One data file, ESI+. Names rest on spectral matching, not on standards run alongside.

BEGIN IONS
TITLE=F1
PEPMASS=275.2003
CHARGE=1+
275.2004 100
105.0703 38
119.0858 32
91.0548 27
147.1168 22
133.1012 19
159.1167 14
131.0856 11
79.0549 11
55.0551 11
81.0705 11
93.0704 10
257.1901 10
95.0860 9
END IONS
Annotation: Ion formula C18H27O2+; adduct and structure open. Likely class: Fatty Acyls. Collision energy 27.5.
Peaks:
- 275.2004: C18H27O2+ precursor
- 257.1901: C18H25O+ (H2O lost)
- 159.1167: C12H15+ (C6H12O2 lost)
- 147.1168: C11H15+ (C7H12O2 lost)
- 133.1012: C10H13+ (C8H14O2 lost)
- 131.0856: C10H11+ (C8H16O2 lost)
- 119.0858: C9H11+ (C9H16O2 lost)
- 105.0703: C8H9+ (C10H18O2 lost)
- 95.0860: C7H11+ (C11H16O2 lost)
- 93.0704: C7H9+ (C11H18O2 lost)
- 91.0548: C7H7+ (C11H20O2 lost)
- 81.0705: C6H9+ (C12H18O2 lost)
- 79.0549: C6H7+ (C12H20O2 lost)
- 55.0551: C4H7+

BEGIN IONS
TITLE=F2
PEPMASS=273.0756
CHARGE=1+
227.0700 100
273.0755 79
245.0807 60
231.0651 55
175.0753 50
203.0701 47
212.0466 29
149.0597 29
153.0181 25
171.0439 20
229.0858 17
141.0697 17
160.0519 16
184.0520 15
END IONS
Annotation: Ion formula C15H13O5+; adduct and structure open. Collision energy 27.5.
Peaks:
- 273.0755: C15H13O5+ precursor
- 245.0807: C14H13O4+ (CO lost)
- 231.0651: C13H11O4+ (C2H2O lost)
- 229.0858: C14H13O3+ (CO2 lost)
- 227.0700: C14H11O3+ (CH2O2 lost)
- 212.0466: C13H8O3+•
- 203.0701: C12H11O3+ (C3H2O2 lost)
- 184.0520: C12H8O2+•
- 175.0753: C11H11O2+ (C4H2O3 lost)
- 171.0439: C11H7O2+ (C4H6O3 lost)
- 160.0519: C10H8O2+•
- 153.0181: C7H5O4+ (C8H8O lost)
- 149.0597: C9H9O2+ (C6H4O3 lost)
- 141.0697: C11H9+ (C4H4O5 lost)

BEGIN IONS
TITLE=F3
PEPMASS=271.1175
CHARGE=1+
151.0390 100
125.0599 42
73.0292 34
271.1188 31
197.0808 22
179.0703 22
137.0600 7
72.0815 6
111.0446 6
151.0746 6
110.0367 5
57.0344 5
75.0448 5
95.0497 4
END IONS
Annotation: Likely formula C13H18O6 ([M+H]+, ion C13H19O6+). Collision energy 27.5.
Peaks:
- 271.1188: C13H19O6+ precursor
- 197.0808: C10H13O4+ (C3H6O2 lost)
- 179.0703: C10H11O3+ (C3H8O3 lost)
- 151.0746: C9H11O2+ (C4H8O4 lost)
- 151.0390: C8H7O3+ (C5H12O3 lost)
- 137.0600: C8H9O2+ (C5H10O4 lost)
- 125.0599: C7H9O2+ (C6H10O4 lost)
- 111.0446: C6H7O2+ (C7H12O4 lost)
- 95.0497: C6H7O+ (C7H12O5 lost)
- 75.0448: C3H7O2+ (C10H12O4 lost)
- 73.0292: C3H5O2+ (C10H14O4 lost)
- 57.0344: C3H5O+
Structure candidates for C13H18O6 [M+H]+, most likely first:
- COc1cc(C(=O)CCOCC(O)CO)ccc1O (in silico): 18%
- not listed: 82%

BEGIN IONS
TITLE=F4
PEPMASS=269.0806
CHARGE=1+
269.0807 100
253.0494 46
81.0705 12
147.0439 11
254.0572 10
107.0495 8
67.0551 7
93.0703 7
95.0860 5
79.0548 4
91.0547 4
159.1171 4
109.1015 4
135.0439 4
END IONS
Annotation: Ion formula C16H13O4+; adduct and structure open. Collision energy 27.5.
Peaks:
- 269.0807: C16H13O4+ precursor
- 254.0572: C15H10O4+•
- 253.0494: C15H9O4+ (CH4 lost)
- 147.0439: C9H7O2+ (C7H6O2 lost)
- 135.0439: C8H7O2+ (C8H6O2 lost)
- 107.0495: C7H7O+ (C9H6O3 lost)
- 91.0547: C7H7+ (C9H6O4 lost)
- 79.0548: C6H7+ (C10H6O4 lost)
- 67.0551: C5H7+

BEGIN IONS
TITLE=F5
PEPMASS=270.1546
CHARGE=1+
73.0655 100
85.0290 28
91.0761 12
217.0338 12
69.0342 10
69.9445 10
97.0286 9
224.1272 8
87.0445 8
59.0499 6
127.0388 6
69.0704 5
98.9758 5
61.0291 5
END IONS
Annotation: Likely formula C10H20O7 ([M+NH4]+, ion C10H24NO7+). Collision energy 27.5.
Peaks:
- 127.0388: C6H7O3+ (C4H17NO4 lost)
- 97.0286: C5H5O2+ (C5H19NO5 lost)
- 91.0761: C4H11O2+ (C6H13NO5 lost)
- 87.0445: C4H7O2+ (C6H17NO5 lost)
- 85.0290: C4H5O2+ (C6H19NO5 lost)
- 73.0655: C4H9O+ (C6H15NO6 lost)
- 69.0704: C5H9+
- 69.0342: C4H5O+
- 61.0291: C2H5O2+
- 59.0499: C3H7O+

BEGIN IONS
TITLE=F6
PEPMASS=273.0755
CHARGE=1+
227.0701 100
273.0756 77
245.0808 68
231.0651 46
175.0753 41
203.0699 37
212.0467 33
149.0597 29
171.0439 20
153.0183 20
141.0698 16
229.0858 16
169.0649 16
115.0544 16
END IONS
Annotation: Ion formula C15H13O5+; adduct and structure open. Collision energy 27.5.
Peaks:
- 273.0756: C15H13O5+ precursor
- 245.0808: C14H13O4+ (CO lost)
- 231.0651: C13H11O4+ (C2H2O lost)
- 229.0858: C14H13O3+ (CO2 lost)
- 227.0701: C14H11O3+ (CH2O2 lost)
- 212.0467: C13H8O3+•
- 203.0699: C12H11O3+ (C3H2O2 lost)
- 175.0753: C11H11O2+ (C4H2O3 lost)
- 171.0439: C11H7O2+ (C4H6O3 lost)
- 169.0649: C12H9O+ (C3H4O4 lost)
- 153.0183: C7H5O4+ (C8H8O lost)
- 149.0597: C9H9O2+ (C6H4O3 lost)
- 141.0698: C11H9+ (C4H4O5 lost)
- 115.0544: C9H7+ (C6H6O5 lost)

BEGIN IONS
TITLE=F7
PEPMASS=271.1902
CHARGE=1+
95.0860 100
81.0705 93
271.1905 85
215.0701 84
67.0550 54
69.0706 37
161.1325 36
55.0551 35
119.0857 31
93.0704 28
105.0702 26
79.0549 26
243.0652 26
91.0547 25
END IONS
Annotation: Ion formula C15H27O4+; adduct and structure open. Collision energy 27.5.
Peaks:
- 271.1905: C15H27O4+ precursor
- 161.1325: C12H17+ (C3H10O4 lost)
- 119.0857: C9H11+ (C6H16O4 lost)
- 105.0702: C8H9+ (C7H18O4 lost)
- 95.0860: C7H11+ (C8H16O4 lost)
- 93.0704: C7H9+ (C8H18O4 lost)
- 91.0547: C7H7+ (C8H20O4 lost)
- 81.0705: C6H9+ (C9H18O4 lost)
- 79.0549: C6H7+ (C9H20O4 lost)
- 69.0706: C5H9+
- 67.0550: C5H7+
- 55.0551: C4H7+

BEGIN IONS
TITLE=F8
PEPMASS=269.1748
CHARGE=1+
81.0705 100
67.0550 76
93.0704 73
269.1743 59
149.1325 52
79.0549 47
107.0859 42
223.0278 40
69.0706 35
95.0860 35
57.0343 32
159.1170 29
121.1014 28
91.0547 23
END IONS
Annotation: Ion formula C15H25O4+; adduct and structure open. Collision energy 27.5.
Peaks:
- 269.1743: C15H25O4+ precursor
- 159.1170: C12H15+ (C3H10O4 lost)
- 149.1325: C11H17+ (C4H8O4 lost)
- 121.1014: C9H13+ (C6H12O4 lost)
- 107.0859: C8H11+ (C7H14O4 lost)
- 95.0860: C7H11+ (C8H14O4 lost)
- 93.0704: C7H9+ (C8H16O4 lost)
- 91.0547: C7H7+ (C8H18O4 lost)
- 81.0705: C6H9+ (C9H16O4 lost)
- 79.0549: C6H7+ (C9H18O4 lost)
- 69.0706: C5H9+
- 67.0550: C5H7+
- 57.0343: C3H5O+

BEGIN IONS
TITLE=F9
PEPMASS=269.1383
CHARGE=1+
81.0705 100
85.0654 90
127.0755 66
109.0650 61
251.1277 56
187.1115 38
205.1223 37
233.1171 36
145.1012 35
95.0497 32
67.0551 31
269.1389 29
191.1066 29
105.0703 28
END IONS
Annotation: Ion formula C14H21O5+; adduct and structure open. Collision energy 27.5.
Peaks:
- 269.1389: C14H21O5+ precursor
- 251.1277: C14H19O4+ (H2O lost)
- 233.1171: C14H17O3+ (2 H2O lost)
- 205.1223: C13H17O2+ (CH2O2 + H2O lost)
- 191.1066: C12H15O2+ (C2H6O3 lost)
- 187.1115: C13H15O+ (CH6O4 lost)
- 145.1012: C11H13+ (C3H8O5 lost)
- 127.0755: C7H11O2+ (C7H10O3 lost)
- 109.0650: C7H9O+ (C7H12O4 lost)
- 105.0703: C8H9+ (C6H12O5 lost)
- 95.0497: C6H7O+ (C8H14O4 lost)
- 85.0654: C5H9O+ (C9H12O4 lost)
- 81.0705: C6H9+ (C8H12O5 lost)
- 67.0551: C5H7+

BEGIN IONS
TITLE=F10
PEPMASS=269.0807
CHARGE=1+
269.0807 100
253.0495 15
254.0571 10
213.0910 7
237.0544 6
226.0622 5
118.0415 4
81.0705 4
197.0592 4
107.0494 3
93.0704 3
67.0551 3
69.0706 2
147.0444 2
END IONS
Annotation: Level 3: C16H12O4 | [M+H]+ | Formononetin or isomer | COc1ccc(-c2coc3cc(O)ccc3c2=O)cc1. Collision energy 27.5.
Peaks:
- 269.0807: C16H13O4+ precursor
- 254.0571: C15H10O4+•
- 253.0495: C15H9O4+ (CH4 lost)
- 237.0544: C15H9O3+ (CH4O lost)
- 226.0622: C14H10O3+•
- 213.0910: C14H13O2+ (C2O2 lost)
- 197.0592: C13H9O2+ (C3H4O2 lost)
- 118.0415: C8H6O+•
- 107.0494: C7H7O+ (C9H6O3 lost)

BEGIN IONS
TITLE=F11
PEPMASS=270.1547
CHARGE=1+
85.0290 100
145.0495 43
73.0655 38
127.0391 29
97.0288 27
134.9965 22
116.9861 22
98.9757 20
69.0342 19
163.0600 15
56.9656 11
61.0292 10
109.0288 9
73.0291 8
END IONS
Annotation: Likely formula C10H20O7 ([M+NH4]+, ion C10H24NO7+). Collision energy 27.5.
Peaks:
- 145.0495: C6H9O4+ (C4H15NO3 lost)
- 127.0391: C6H7O3+ (C4H17NO4 lost)
- 109.0288: C6H5O2+ (C4H19NO5 lost)
- 97.0288: C5H5O2+ (C5H19NO5 lost)
- 85.0290: C4H5O2+ (C6H19NO5 lost)
- 73.0655: C4H9O+ (C6H15NO6 lost)
- 73.0291: C3H5O2+ (C7H19NO5 lost)
- 69.0342: C4H5O+
- 61.0292: C2H5O2+
Structure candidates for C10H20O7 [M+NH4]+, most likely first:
- 2,3-Butanediol glucoside, CC(O)C(C)OC1OC(CO)C(O)C(O)C1O: 8%
- 2-(3-hydroxybutoxy)-6-(hydroxymethyl)oxane-3,4,5-triol, CC(O)CCOC1OC(CO)C(O)C(O)C1O: 5%
- not listed: 87%

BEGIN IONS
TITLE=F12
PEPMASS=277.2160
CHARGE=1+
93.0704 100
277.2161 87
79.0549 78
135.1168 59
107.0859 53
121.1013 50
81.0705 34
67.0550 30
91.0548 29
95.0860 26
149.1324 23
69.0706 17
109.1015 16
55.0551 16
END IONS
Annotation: FA 18:3;O, C18H30O3, [M+H-H2O]+ (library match). Class: fatty acid. Collision energy 27.5.
Peaks:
- 277.2161: C18H29O2+ precursor
- 149.1324: C11H17+ (C7H12O2 lost)
- 135.1168: C10H15+ (C8H14O2 lost)
- 121.1013: C9H13+ (C9H16O2 lost)
- 109.1015: C8H13+ (C10H16O2 lost)
- 107.0859: C8H11+ (C10H18O2 lost)
- 95.0860: C7H11+ (C11H18O2 lost)
- 93.0704: C7H9+ (C11H20O2 lost)
- 91.0548: C7H7+ (C11H22O2 lost)
- 81.0705: C6H9+ (C12H20O2 lost)
- 79.0549: C6H7+ (C12H22O2 lost)
- 69.0706: C5H9+
- 67.0550: C5H7+
- 55.0551: C4H7+

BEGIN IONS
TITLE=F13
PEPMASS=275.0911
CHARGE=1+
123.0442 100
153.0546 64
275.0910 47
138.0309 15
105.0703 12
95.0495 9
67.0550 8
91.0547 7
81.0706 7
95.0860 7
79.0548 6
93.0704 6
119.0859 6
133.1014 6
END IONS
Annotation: Ion formula probably C15H15O5+. Collision energy 27.5.
Peaks:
- 275.0910: C15H15O5+ precursor
- 153.0546: C8H9O3+ (C7H6O2 lost)
- 138.0309: C7H6O3+•
- 123.0442: C7H7O2+ (C8H8O3 lost)
- 119.0859: C9H11+ (C6H4O5 lost)
- 105.0703: C8H9+ (C7H6O5 lost)
- 95.0860: C7H11+ (C8H4O5 lost)
- 95.0495: C6H7O+ (C9H8O4 lost)
- 93.0704: C7H9+ (C8H6O5 lost)
- 91.0547: C7H7+ (C8H8O5 lost)
- 81.0706: C6H9+ (C9H6O5 lost)
- 79.0548: C6H7+ (C9H8O5 lost)
- 67.0550: C5H7+

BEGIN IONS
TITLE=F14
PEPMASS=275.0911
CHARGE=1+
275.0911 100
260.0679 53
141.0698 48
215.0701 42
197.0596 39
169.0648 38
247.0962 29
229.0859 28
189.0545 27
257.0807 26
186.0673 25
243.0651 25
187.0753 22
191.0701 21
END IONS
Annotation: Level 4: C15H14O5 | [M+H]+. Collision energy 27.5.
Peaks:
- 275.0911: C15H15O5+ precursor
- 260.0679: C14H12O5+•
- 257.0807: C15H13O4+ (H2O lost)
- 247.0962: C14H15O4+ (CO lost)
- 243.0651: C14H11O4+ (CH4O lost)
- 229.0859: C14H13O3+ (CH2O2 lost)
- 215.0701: C13H11O3+ (C2H4O2 lost)
- 197.0596: C13H9O2+ (C2H6O3 lost)
- 191.0701: C11H11O3+ (C4H4O2 lost)
- 189.0545: C11H9O3+ (C4H6O2 lost)
- 187.0753: C12H11O2+ (C3H4O3 lost)
- 186.0673: C12H10O2+•
- 169.0648: C12H9O+ (C3H6O4 lost)
- 141.0698: C11H9+ (C4H6O5 lost)

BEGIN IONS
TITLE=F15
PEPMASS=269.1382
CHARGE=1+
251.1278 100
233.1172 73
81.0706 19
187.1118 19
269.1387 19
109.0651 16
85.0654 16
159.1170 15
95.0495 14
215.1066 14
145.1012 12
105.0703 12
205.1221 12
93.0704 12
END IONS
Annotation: Ion formula C14H21O5+; adduct and structure open. Collision energy 27.5.
Peaks:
- 269.1387: C14H21O5+ precursor
- 251.1278: C14H19O4+ (H2O lost)
- 233.1172: C14H17O3+ (2 H2O lost)
- 215.1066: C14H15O2+ (3 H2O lost)
- 205.1221: C13H17O2+ (CH2O2 + H2O lost)
- 187.1118: C13H15O+ (CH6O4 lost)
- 159.1170: C12H15+ (C2H6O5 lost)
- 145.1012: C11H13+ (C3H8O5 lost)
- 109.0651: C7H9O+ (C7H12O4 lost)
- 105.0703: C8H9+ (C6H12O5 lost)
- 95.0495: C6H7O+ (C8H14O4 lost)
- 93.0704: C7H9+ (C7H12O5 lost)
- 85.0654: C5H9O+ (C9H12O4 lost)
- 81.0706: C6H9+ (C8H12O5 lost)

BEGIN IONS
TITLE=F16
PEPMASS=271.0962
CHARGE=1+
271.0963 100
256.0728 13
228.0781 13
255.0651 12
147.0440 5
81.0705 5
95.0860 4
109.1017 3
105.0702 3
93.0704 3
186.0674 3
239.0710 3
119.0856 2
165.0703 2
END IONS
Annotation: Likely formula C16H14O4 ([M+H]+, ion C16H15O4+). Collision energy 27.5.
Peaks:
- 271.0963: C16H15O4+ precursor
- 256.0728: C15H12O4+•
- 255.0651: C15H11O4+ (CH4 lost)
- 239.0710: C15H11O3+ (CH4O lost)
- 228.0781: C14H12O3+•
- 186.0674: C12H10O2+•
- 165.0703: C13H9+ (C3H6O4 lost)
- 147.0440: C9H7O2+ (C7H8O2 lost)
- 119.0856: C9H11+ (C7H4O4 lost)
- 105.0702: C8H9+ (C8H6O4 lost)
- 93.0704: C7H9+ (C9H6O4 lost)
- 81.0705: C6H9+ (C10H6O4 lost)
Structure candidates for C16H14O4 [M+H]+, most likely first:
- Vignafuran, COc1ccc2cc(-c3ccc(O)cc3OC)oc2c1: 41%
- Pterolinus B, COc1cc2oc(-c3ccc(O)cc3)c(C)c2cc1O: 4%
- not listed: 55%

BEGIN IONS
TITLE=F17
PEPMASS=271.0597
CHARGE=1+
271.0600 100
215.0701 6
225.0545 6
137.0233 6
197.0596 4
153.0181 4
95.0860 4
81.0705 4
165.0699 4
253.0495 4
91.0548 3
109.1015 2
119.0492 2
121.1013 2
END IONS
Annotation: Ion formula C15H11O5+; adduct and structure open. Collision energy 27.5.
Peaks:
- 271.0600: C15H11O5+ precursor
- 253.0495: C15H9O4+ (H2O lost)
- 225.0545: C14H9O3+ (CH2O2 lost)
- 215.0701: C13H11O3+ (C2O2 lost)
- 197.0596: C13H9O2+ (C2H2O3 lost)
- 165.0699: C13H9+ (C2H2O5 lost)
- 153.0181: C7H5O4+ (C8H6O lost)
- 137.0233: C7H5O3+ (C8H6O2 lost)
- 119.0492: C8H7O+ (C7H4O4 lost)
- 91.0548: C7H7+ (C8H4O5 lost)

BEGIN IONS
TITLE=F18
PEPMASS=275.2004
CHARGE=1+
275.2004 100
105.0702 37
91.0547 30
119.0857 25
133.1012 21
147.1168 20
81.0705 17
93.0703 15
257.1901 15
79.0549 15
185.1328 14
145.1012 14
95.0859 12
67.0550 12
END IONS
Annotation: Ion formula C18H27O2+; adduct and structure open. Collision energy 27.5.
Peaks:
- 275.2004: C18H27O2+ precursor
- 257.1901: C18H25O+ (H2O lost)
- 185.1328: C14H17+ (C4H10O2 lost)
- 147.1168: C11H15+ (C7H12O2 lost)
- 145.1012: C11H13+ (C7H14O2 lost)
- 133.1012: C10H13+ (C8H14O2 lost)
- 119.0857: C9H11+ (C9H16O2 lost)
- 105.0702: C8H9+ (C10H18O2 lost)
- 95.0859: C7H11+ (C11H16O2 lost)
- 93.0703: C7H9+ (C11H18O2 lost)
- 91.0547: C7H7+ (C11H20O2 lost)
- 81.0705: C6H9+ (C12H18O2 lost)
- 79.0549: C6H7+ (C12H20O2 lost)
- 67.0550: C5H7+

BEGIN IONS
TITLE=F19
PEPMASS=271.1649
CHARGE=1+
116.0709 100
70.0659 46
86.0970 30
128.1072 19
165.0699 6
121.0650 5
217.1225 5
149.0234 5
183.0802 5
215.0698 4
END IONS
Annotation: Likely formula C13H22N2O4 ([M+H]+, ion C13H23N2O4+). Likely class: Carboxylic acids and derivatives. Collision energy 27.5.
Peaks:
- 149.0234: C8H5O3+ (C5H18N2O lost)
- 128.1072: C7H14NO+ (C6H9NO3 lost)
- 121.0650: C8H9O+ (C5H14N2O3 lost)
- 116.0709: C5H10NO2+ (C8H13NO2 lost)
- 86.0970: C5H12N+ (C8H11NO4 lost)
- 70.0659: C4H8N+
Structure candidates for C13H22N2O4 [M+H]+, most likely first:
- CC(=O)NC(CC(C)C)C(=O)N1CCCC1C(=O)O: 10%
- CCC(C)C(NC(C)=O)C(=O)N1CCCC1C(=O)O (in silico): 7%
- not listed: 83%

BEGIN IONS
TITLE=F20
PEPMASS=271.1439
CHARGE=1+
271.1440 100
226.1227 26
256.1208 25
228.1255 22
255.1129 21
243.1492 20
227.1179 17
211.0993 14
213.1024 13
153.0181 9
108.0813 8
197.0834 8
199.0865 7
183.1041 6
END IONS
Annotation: Likely formula C16H18N2O2 ([M+H]+, ion C16H19N2O2+). Collision energy 27.5.
Peaks:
- 271.1440: C16H19N2O2+ precursor
- 256.1208: C15H16N2O2+•
- 255.1129: C15H15N2O2+ (CH4 lost)
- 243.1492: C15H19N2O+ (CO lost)
- 228.1255: C14H16N2O+•
- 227.1179: C14H15N2O+ (C2H4O lost)
- 226.1227: C15H16NO+ (CH3NO lost)
- 213.1024: C13H13N2O+ (C3H6O lost)
- 211.0993: C14H13NO+•
- 199.0865: C12H11N2O+ (C4H8O lost)
- 197.0834: C13H11NO+•
- 183.1041: C13H13N+•
- 108.0813: C7H10N+ (C9H9NO2 lost)

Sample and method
Organism listed for the study: Lespedeza thunbergii subsp. Formosa
MS platform: Q Exactive
Title: Reference metabolome of Lespedeza thunbergii subsp. Formosa, several tissues, redundant spectra removed
